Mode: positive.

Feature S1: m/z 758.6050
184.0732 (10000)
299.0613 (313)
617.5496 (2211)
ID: Ion C43H85NO7P+, likely [M+H]+ of C43H84NO7P; structure open. Class: Glycerophospholipids. Confidence 0.92. RT 7.8 min. Energy setting: 21.
Peaks:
  184.0732: C5H15NO4P+
  617.5496: C40H73O4+

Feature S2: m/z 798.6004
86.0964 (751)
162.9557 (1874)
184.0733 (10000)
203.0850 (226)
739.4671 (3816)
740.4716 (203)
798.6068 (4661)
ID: Ion C45H85NO8P+, likely [M+H]+ of C45H84NO8P; structure open. Class: Glycerophospholipids. Confidence 1.00. RT 7.5 min. Energy setting: 21.
Peaks:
  86.0964: C5H12N+
  184.0733: C5H15NO4P+
  798.6068: C45H85NO8P+ (precursor)

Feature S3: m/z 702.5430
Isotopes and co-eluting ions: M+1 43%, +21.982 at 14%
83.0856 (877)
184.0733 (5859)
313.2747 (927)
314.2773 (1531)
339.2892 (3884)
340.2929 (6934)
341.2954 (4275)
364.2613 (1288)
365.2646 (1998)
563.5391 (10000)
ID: The ion is C39H77NO7P+. Class: Glycerophospholipids. Confidence 0.94. RT 7.7 min. Energy setting: 21.
Peaks:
  83.0856: C6H11+
  184.0733: C5H15NO4P+
  339.2892: C21H39O3+
  364.2613: C18H39NO4P+
  563.5391: C37H71O3+

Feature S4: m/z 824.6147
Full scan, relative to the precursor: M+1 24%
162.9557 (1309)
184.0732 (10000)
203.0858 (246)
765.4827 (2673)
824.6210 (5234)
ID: The ion is C47H87NO8P+. Class: Glycerophospholipids. Confidence 0.99. RT 7.8 min. Energy setting: 21.
Peaks:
  184.0732: C5H15NO4P+
  824.6210: C47H87NO8P+ (precursor)

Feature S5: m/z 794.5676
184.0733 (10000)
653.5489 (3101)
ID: The ion is C43H82NNaO8P+. Class: Glycerophospholipids. Another ion of the same compound would help confirm this. Confidence 0.91. RT 7.6 min. Energy setting: 21.

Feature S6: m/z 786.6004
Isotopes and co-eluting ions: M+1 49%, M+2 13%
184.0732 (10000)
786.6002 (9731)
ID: The ion is C44H85NO8P+. Class: Glycerophospholipids. Confidence 1.00. RT 7.8 min. Energy setting: 21.
Peaks:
  184.0732: C5H15NO4P+
  786.6002: C44H85NO8P+ (precursor)

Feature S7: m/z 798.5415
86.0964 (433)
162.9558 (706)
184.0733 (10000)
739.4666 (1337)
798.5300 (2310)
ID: The ion is C45H78NNaO7P+. Class: Glycerophospholipids. Another ion of the same compound would help confirm this. Confidence 0.95. RT 7.6 min. Energy setting: 21.
Peaks:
  86.0964: C5H12N+
  739.4666: C42H69NaO7P+ (C3H9N lost)

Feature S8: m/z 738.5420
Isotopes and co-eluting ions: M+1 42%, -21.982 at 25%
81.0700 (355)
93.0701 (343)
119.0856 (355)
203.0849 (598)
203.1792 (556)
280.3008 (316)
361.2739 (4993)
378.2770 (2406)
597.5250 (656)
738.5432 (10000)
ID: Ion C42H77NO7P+, likely [M+H]+ of C42H76NO7P; structure open. Class: Glycerophospholipids. Confidence 0.95. RT 7.7 min. Energy setting: 21.
Peaks:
  81.0700: C6H9+
  93.0701: C7H9+
  119.0856: C9H11+
  203.0849: C16H11+
  203.1792: C15H23+
  280.3008: C19H38N+
  361.2739: C23H37O3+
  378.2770: C19H41NO4P+
  597.5250: C40H69O3+
  738.5432: C42H77NO7P+ (precursor)

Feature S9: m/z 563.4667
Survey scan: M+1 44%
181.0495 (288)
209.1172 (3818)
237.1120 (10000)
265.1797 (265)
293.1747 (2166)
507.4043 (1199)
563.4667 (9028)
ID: Tentative composition C35H63O5+. Confidence 0.52. RT 7.7 min. Energy setting: 21.
Peaks:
  209.1172: C12H17O3+
  237.1120: C13H17O4+
  293.1747: C17H25O4+
  507.4043: C31H55O5+ (C4H8 lost)
  563.4667: C35H63O5+ (precursor)

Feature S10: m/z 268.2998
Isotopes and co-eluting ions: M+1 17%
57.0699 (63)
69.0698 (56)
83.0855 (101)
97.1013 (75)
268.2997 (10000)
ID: The ion is C18H38N+. Confidence 1.00. RT 7.7 min. Energy setting: 21.
Peaks:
  57.0699: C4H9+
  69.0698: C5H9+
  83.0855: C6H11+
  97.1013: C7H13+
  268.2997: C18H38N+ (precursor)

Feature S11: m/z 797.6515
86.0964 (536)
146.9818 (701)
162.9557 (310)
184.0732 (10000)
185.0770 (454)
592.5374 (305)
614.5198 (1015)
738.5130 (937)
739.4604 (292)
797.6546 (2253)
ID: Lipid SM 41:3;O2 (C46H89N2O6P, [M+H]+); chains and positions are not fixed. Confidence 0.94. RT 7.8 min. Energy setting: 21.
Peaks:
  86.0964: C5H12N+
  184.0732: C5H15NO4P+
  797.6546: C46H90N2O6P+ (precursor)

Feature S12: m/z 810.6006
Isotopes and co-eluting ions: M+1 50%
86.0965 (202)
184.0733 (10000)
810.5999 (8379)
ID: Lipid PC 38:4 (C46H84NO8P, [M+H]+); chains and positions are not fixed. Confidence 0.99. RT 7.7 min. Energy setting: 21.
Peaks:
  184.0733: C5H15NO4P+
  810.5999: C46H85NO8P+ (precursor)

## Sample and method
Sample origin: Homo sapiens; human cytomegalovirus
Acquired on: Thermo Orbitrap Exploris 240
Preparation in this study: Cells scraped in cold 50% methanol, two chloroform extractions, dried under nitrogen, resuspended in chloroform:methanol:isopropanol 1:1:1. Reversed-phase Kinetex C18 LC, Orbitrap Exploris 240, positive mode.
Sample: time: 72 hours post infection; method: positive mode, reversed phase C18; strain: primary human foreskin fibroblasts (HFF); material: cultured primary fibroblast cells; treatment: HCMV infection with vehicle (water)
Project: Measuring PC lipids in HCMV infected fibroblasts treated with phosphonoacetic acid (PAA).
